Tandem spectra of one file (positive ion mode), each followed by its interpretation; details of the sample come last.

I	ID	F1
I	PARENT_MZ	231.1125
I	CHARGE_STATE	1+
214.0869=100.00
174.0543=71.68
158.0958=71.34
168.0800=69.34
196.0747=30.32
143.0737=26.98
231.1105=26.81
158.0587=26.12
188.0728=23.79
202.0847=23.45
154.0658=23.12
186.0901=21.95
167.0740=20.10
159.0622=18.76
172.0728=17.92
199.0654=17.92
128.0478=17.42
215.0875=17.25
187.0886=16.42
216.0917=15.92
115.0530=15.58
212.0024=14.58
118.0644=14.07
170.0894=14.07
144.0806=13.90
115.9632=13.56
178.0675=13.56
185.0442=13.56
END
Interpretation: C13H15N2O2+; most likely C13H14N2O2 as [M+H]+. No structure assigned. Retention time: 2.4 min.
Peak assignments: 231.1105: C13H15N2O2+ (precursor); 214.0869: C13H12NO2+; 202.0847: C12H12NO2+; 196.0747: C13H10NO+; 186.0901: C12H12NO+; 174.0543: C10H8NO2+; 168.0800: C12H10N+; 158.0958: C11H12N+; 158.0587: C10H8NO+; 154.0658: C11H8N+; 144.0806: C10H10N+; 143.0737: C10H9N+•; 118.0644: C8H8N+; 115.0530: C9H7+

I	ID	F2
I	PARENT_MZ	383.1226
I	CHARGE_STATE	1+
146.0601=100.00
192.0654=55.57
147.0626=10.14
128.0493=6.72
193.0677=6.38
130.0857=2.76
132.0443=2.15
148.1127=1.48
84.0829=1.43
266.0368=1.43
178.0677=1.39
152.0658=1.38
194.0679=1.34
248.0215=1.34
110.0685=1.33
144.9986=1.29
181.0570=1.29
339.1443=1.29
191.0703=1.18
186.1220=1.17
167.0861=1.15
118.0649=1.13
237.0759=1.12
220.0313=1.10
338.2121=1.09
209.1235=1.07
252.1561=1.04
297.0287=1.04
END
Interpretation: Composition C20H19N2O6+; not identified further. Retention time: 2.5 min.
Peak assignments: 192.0654: C10H10NO3+; 146.0601: C9H8NO+; 128.0493: C9H6N+

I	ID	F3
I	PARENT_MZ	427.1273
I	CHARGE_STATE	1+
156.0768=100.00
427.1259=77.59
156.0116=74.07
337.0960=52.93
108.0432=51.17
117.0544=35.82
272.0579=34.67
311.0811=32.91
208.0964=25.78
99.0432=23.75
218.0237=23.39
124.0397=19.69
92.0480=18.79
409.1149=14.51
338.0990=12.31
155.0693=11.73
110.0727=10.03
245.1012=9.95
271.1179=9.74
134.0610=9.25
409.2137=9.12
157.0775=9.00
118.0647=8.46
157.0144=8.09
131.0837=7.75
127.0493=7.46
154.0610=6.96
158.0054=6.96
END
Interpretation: C17H23N4O7S+; most likely C17H22N4O7S as [M+H]+. No structure assigned. Class: Benzene and substituted derivatives. Retention time: 3.7 min.
Peak assignments: 427.1259: C17H23N4O7S+ (precursor); 409.1149: C17H21N4O6S+; 337.0960: C14H17N4O4S+; 311.0811: C12H15N4O4S+; 272.0579: C11H14NO5S+; 208.0964: C11H14NO3+; 156.0768: C6H10N3O2+; 156.0116: C6H6NO2S+; 155.0693: C8H11O3+; 154.0610: C6H8N3O2+; 127.0493: C5H7N2O2+; 124.0397: C6H6NO2+; 118.0647: C8H8N+; 117.0544: C5H9O3+; 99.0432: C5H7O2+

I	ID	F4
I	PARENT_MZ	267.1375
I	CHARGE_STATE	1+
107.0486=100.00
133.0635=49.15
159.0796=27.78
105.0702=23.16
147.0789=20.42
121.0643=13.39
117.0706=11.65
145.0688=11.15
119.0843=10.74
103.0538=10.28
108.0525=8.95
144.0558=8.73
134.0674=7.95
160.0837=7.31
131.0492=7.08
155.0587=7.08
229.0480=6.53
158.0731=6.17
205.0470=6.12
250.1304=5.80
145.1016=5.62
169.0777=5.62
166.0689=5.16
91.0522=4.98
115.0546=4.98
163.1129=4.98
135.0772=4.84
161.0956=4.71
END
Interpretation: Composition C18H19O2+; not identified further. Retention time: 4.0 min.
Peak assignments: 161.0956: C11H13O+; 159.0796: C11H11O+; 145.1016: C11H13+; 133.0635: C9H9O+; 131.0492: C9H7O+; 121.0643: C8H9O+; 119.0843: C9H11+; 117.0706: C9H9+; 115.0546: C9H7+; 107.0486: C7H7O+; 105.0702: C8H9+; 103.0538: C8H7+

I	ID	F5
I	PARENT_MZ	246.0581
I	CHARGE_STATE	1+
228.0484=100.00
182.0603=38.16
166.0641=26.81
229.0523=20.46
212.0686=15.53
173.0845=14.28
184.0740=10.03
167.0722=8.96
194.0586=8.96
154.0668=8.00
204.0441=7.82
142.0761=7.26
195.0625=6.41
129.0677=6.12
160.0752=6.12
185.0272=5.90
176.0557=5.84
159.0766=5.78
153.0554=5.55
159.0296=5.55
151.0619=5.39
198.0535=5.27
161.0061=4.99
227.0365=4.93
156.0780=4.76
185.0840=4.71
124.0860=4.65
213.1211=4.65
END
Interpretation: C13H12NO2S+; most likely C13H11NO2S as [M+H]+. No structure assigned. Retention time: 4.2 min.
Peak assignments: 228.0484: C13H10NOS+; 212.0686: C13H10NO2+; 198.0535: C12H8NO2+; 194.0586: C13H8NO+; 184.0740: C12H10NO+; 182.0603: C12H8NO+; 166.0641: C12H8N+; 161.0061: C9H5OS+; 160.0752: C10H10NO+

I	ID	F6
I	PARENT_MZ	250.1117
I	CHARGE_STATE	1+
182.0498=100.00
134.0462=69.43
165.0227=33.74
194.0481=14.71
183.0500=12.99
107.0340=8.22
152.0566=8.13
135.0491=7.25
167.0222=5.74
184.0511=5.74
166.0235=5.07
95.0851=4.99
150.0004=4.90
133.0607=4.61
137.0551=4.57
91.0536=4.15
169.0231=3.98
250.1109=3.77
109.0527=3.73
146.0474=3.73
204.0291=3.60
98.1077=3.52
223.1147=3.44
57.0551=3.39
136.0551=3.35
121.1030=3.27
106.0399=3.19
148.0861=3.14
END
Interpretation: C11H16N5S+; most likely C11H15N5S as [M+H]+. No structure assigned. Class: Imidazopyrimidines. Retention time: 4.5 min.
Candidates for C11H15N5S [M+H]+, with the chance of each: N-(3-methylbut-2-enyl)-2-methylsulfanyl-7H-purin-6-amine, CSc1nc(NCC=C(C)C)c2[nH]cnc2n1: 34%; none of these: 66%
Peak assignments: 250.1109: C11H16N5S+ (precursor); 194.0481: C7H8N5S+; 182.0498: C6H8N5S+; 165.0227: C6H5N4S+; 134.0462: C5H4N5+; 107.0340: C4H3N4+; 95.0851: C7H11+; 91.0536: C7H7+

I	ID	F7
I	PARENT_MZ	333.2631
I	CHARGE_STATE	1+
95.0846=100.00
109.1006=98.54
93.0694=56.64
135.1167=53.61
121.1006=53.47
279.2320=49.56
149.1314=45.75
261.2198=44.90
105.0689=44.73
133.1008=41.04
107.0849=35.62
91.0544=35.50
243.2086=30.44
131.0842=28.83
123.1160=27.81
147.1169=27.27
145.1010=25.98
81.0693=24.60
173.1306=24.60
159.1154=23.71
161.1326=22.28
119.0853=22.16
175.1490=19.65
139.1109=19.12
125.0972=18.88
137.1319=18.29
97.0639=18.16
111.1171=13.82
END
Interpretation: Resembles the [M+H]+ spectrum of 8-hydroxy-8-(3-octyloxiran-2-yl)octanoic acid (CCCCCCCCC1OC1C(O)CCCCCCC(=O)O, m/z 315.2530); the precursor differs by +H2O. That gives C18H37O5+. The formula is firmer than the structure. Retention time: 4.7 min.
Peak assignments: 279.2320: C18H31O2+; 261.2198: C18H29O+; 243.2086: C18H27+; 161.1326: C12H17+; 159.1154: C12H15+; 149.1314: C11H17+; 147.1169: C11H15+; 139.1109: C9H15O+; 137.1319: C10H17+; 135.1167: C10H15+; 131.0842: C10H11+; 123.1160: C9H15+; 121.1006: C9H13+; 119.0853: C9H11+; 109.1006: C8H13+; 107.0849: C8H11+; 105.0689: C8H9+; 97.0639: C6H9O+; 95.0846: C7H11+; 93.0694: C7H9+; 91.0544: C7H7+; 81.0693: C6H9+

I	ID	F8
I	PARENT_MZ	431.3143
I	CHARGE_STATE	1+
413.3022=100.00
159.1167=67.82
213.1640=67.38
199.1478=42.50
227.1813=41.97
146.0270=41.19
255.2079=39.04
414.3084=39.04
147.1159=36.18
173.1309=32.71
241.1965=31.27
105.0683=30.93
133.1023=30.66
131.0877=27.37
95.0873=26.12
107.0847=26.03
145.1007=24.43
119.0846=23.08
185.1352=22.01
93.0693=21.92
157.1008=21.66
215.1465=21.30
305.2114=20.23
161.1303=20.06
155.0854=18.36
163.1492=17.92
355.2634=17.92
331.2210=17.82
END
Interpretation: Composition C27H43O4+; not identified further. Class: Steroids and steroid derivatives. Retention time: 4.8 min.
Candidates, with the chance of each: CC(CCCC(C)(O)C(=O)O)C1CCC2C3C(O)CC4CC(O)CCC4(C)C3CC(O)C12C as [M+H-2H2O]+: 12%; CC(=CCCC(C)C1CCC2C3C(O)CC4CC(O)CCC4(C)C3CC(O)C12C)C(=O)O as [M+H-H2O]+: 4%; CC(CCC(O)C(C)C(=O)O)C1CCC2C3C(O)CC4CC(O)CCC4(C)C3CC(O)C12C as [M+H-2H2O]+: 3%; none of these: 81%
Peak assignments: 413.3022: C27H41O3+; 355.2634: C24H35O2+; 305.2114: C19H29O3+; 213.1640: C16H21+; 199.1478: C15H19+; 173.1309: C13H17+; 159.1167: C12H15+; 157.1008: C12H13+; 155.0854: C12H11+; 147.1159: C11H15+; 145.1007: C11H13+; 119.0846: C9H11+; 107.0847: C8H11+; 93.0693: C7H9+

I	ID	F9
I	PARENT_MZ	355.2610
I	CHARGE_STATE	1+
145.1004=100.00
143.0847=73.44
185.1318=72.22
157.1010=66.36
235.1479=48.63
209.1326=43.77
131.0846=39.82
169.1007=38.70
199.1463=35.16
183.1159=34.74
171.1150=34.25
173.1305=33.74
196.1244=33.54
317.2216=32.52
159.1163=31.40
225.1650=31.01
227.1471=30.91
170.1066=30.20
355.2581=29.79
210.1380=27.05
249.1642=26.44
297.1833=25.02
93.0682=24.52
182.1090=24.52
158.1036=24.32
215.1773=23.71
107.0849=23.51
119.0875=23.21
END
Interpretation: Composition C24H35O2+; not identified further. Class: Steroids and steroid derivatives. May be an in-source fragment. Retention time: 5.0 min.
Peak assignments: 355.2581: C24H35O2+ (precursor); 297.1833: C20H25O2+; 209.1326: C16H17+; 199.1463: C15H19+; 196.1244: C15H16+•; 185.1318: C14H17+; 183.1159: C14H15+; 182.1090: C14H14+•; 169.1007: C13H13+; 159.1163: C12H15+; 157.1010: C12H13+; 145.1004: C11H13+; 143.0847: C11H11+; 131.0846: C10H11+; 107.0849: C8H11+

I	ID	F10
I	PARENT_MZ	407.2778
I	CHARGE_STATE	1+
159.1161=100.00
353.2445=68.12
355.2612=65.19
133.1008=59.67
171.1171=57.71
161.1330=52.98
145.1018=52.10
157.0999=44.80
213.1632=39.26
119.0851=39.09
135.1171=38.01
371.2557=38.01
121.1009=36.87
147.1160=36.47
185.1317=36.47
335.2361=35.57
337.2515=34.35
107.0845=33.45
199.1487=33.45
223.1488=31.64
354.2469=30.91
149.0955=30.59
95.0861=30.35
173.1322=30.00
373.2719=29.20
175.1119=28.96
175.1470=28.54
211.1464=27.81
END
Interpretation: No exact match. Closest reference: 3a,4b,7a-trihydroxy-5b-cholanoic acid, CC(CCC(=O)O)C1CCC2C3C(O)CC4C(O)C(O)CCC4(C)C3CCC12C ([M+H-H2O]+ 391.2843), shifted by +15.9949 (+O). That gives C24H39O5+. The scaffold is a hypothesis. Retention time: 5.1 min.
Peak assignments: 371.2557: C24H35O3+; 353.2445: C24H33O2+; 335.2361: C24H31O+; 223.1488: C17H19+; 213.1632: C16H21+; 211.1464: C16H19+; 199.1487: C15H19+; 185.1317: C14H17+; 175.1470: C13H19+; 175.1119: C12H15O+; 173.1322: C13H17+; 171.1171: C13H15+; 161.1330: C12H17+; 159.1161: C12H15+; 157.0999: C12H13+; 149.0955: C10H13O+; 147.1160: C11H15+; 145.1018: C11H13+; 135.1171: C10H15+; 133.1008: C10H13+; 121.1009: C9H13+; 119.0851: C9H11+; 107.0845: C8H11+; 95.0861: C7H11+

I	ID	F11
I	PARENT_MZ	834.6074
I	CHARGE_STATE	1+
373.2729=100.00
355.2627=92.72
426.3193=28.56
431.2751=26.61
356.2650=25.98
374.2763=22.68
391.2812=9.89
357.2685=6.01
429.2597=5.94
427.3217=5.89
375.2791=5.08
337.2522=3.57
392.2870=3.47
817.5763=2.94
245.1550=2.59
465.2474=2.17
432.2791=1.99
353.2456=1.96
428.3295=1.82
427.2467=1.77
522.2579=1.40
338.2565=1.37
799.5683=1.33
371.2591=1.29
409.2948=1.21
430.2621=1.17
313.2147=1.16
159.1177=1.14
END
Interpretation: Composition C48H84NO10+; not identified further. Class: Steroids and steroid derivatives. Retention time: 5.3 min.
Peak assignments: 426.3193: C24H44NO5+; 391.2812: C24H39O4+; 373.2729: C24H37O3+; 355.2627: C24H35O2+

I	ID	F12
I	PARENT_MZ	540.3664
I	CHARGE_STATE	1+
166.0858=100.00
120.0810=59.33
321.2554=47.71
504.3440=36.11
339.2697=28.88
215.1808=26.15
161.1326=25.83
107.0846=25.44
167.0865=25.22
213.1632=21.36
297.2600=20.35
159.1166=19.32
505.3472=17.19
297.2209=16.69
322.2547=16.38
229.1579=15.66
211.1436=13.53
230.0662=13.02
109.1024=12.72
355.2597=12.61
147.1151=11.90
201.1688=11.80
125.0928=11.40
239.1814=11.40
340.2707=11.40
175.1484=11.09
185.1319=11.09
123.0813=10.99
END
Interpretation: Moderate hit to Phe-DCA, CC(CCC(=O)NC(Cc1ccccc1)C(=O)O)C1CCC2C3CCC4CC(O)CCC4(C)C3CC(O)C12C; C33H49NO5 as [M+H]+. The formula is firmer than the structure. Alternative with the same formula: Phenylalanine conjugated chenodeoxycholic acid (CC(CCC(=O)NC(Cc1ccccc1)C(=O)O)C1CCC2C3C(O)CC4CC(O)CCC4(C)C3CCC12C). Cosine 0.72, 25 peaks. Retention time: 6.4 min.
Peak assignments: 504.3440: C33H46NO3+; 339.2697: C24H35O+; 321.2554: C24H33+; 297.2209: C21H29O+; 229.1579: C16H21O+; 213.1632: C16H21+; 185.1319: C14H17+; 175.1484: C13H19+; 166.0858: C9H12NO2+; 161.1326: C12H17+; 159.1166: C12H15+; 120.0810: C8H10N+; 107.0846: C8H11+

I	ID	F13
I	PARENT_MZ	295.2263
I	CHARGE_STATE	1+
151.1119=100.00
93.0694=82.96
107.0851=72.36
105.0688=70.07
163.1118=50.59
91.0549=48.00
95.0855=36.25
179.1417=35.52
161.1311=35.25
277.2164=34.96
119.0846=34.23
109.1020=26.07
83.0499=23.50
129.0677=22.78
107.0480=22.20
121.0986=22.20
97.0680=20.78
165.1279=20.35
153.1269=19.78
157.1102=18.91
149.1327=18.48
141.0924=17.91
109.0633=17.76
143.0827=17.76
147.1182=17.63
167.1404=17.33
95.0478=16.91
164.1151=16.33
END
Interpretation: Composition C18H31O3+; not identified further. Retention time: 6.8 min.
Peak assignments: 277.2164: C18H29O2+; 179.1417: C12H19O+; 165.1279: C11H17O+; 163.1118: C11H15O+; 161.1311: C12H17+; 153.1269: C10H17O+; 151.1119: C10H15O+; 149.1327: C11H17+; 119.0846: C9H11+; 109.1020: C8H13+; 107.0851: C8H11+; 107.0480: C7H7O+; 105.0688: C8H9+; 95.0855: C7H11+; 93.0694: C7H9+; 91.0549: C7H7+; 83.0499: C5H7O+

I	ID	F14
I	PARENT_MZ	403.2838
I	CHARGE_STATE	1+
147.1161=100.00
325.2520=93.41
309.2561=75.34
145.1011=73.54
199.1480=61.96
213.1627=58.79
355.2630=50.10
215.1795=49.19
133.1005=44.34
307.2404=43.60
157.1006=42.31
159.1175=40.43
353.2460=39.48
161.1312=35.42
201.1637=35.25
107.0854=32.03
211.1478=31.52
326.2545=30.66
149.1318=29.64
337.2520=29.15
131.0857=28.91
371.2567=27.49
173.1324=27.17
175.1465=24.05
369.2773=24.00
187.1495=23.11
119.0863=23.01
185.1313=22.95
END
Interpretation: Level 3: related to the [M+H-2H2O]+ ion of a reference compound, COC(=O)CCC(C)C1CC(O)C2C3C(O)CC4CC(O)CCC4(C)C3CCC12C, with +O (+15.9949 Da). Ion formula C25H39O4+. The formula is firmer than the structure. Retention time: 6.8 min.
Peak assignments: 371.2567: C24H35O3+; 355.2630: C24H35O2+; 353.2460: C24H33O2+; 337.2520: C24H33O+; 215.1795: C16H23+; 213.1627: C16H21+; 211.1478: C16H19+; 201.1637: C15H21+; 199.1480: C15H19+; 185.1313: C14H17+; 175.1465: C13H19+; 173.1324: C13H17+; 161.1312: C12H17+; 159.1175: C12H15+; 157.1006: C12H13+; 149.1318: C11H17+; 147.1161: C11H15+; 145.1011: C11H13+; 133.1005: C10H13+; 131.0857: C10H11+; 119.0863: C9H11+; 107.0854: C8H11+

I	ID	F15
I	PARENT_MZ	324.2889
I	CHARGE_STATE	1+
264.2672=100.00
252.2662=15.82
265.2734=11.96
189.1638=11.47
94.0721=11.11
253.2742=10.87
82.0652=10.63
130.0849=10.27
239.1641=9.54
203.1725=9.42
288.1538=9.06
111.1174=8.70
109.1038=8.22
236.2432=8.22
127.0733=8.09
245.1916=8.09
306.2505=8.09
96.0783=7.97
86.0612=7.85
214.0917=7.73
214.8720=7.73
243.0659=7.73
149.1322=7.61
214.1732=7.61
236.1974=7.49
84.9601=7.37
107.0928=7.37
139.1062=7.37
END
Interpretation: Composition C20H38NO2+; not identified further. Class: Sphingolipids. Retention time: 7.1 min.
Peak assignments: 264.2672: C18H34N+; 252.2662: C17H34N+; 149.1322: C11H17+; 130.0849: C6H12NO2+; 111.1174: C8H15+; 82.0652: C5H8N+

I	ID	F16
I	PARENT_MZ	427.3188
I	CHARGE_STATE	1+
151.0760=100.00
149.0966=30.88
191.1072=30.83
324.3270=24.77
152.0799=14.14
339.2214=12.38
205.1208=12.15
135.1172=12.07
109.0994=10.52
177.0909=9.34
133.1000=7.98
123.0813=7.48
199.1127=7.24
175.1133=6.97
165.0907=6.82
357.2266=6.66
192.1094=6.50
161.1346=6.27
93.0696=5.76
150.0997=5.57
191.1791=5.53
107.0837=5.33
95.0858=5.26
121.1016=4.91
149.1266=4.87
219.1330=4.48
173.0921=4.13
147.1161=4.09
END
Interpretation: Composition C28H43O3+; not identified further. Class: Prenol lipids. Retention time: 7.2 min.
Peak assignments: 205.1208: C13H17O2+; 199.1127: C14H15O+; 191.1791: C14H23+; 191.1072: C12H15O2+; 177.0909: C11H13O2+; 165.0907: C10H13O2+; 151.0760: C9H11O2+; 149.0966: C10H13O+; 147.1161: C11H15+; 135.1172: C10H15+; 133.1000: C10H13+; 123.0813: C8H11O+; 121.1016: C9H13+; 95.0858: C7H11+; 93.0696: C7H9+

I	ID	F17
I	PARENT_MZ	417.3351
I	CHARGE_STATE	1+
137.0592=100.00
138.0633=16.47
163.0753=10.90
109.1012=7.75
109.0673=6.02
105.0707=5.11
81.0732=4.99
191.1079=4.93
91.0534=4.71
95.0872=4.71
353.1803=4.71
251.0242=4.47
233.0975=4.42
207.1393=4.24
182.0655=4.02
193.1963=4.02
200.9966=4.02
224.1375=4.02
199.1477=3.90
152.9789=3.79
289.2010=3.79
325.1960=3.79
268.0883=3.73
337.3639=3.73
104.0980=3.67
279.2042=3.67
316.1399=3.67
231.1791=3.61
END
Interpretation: Composition C27H45O3+; not identified further. Retention time: 7.5 min.
Peak assignments: 163.0753: C10H11O2+; 137.0592: C8H9O2+; 109.1012: C8H13+; 105.0707: C8H9+; 91.0534: C7H7+

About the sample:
Sample origin: Mus musculus
MS platform: maXis
Run details: time: day after treatment: d10; material: feces; method: C18 reverse phase, positive ESI LC-MS/MS; treatment stage: Post-treatment; treatment: drinking water only (control)
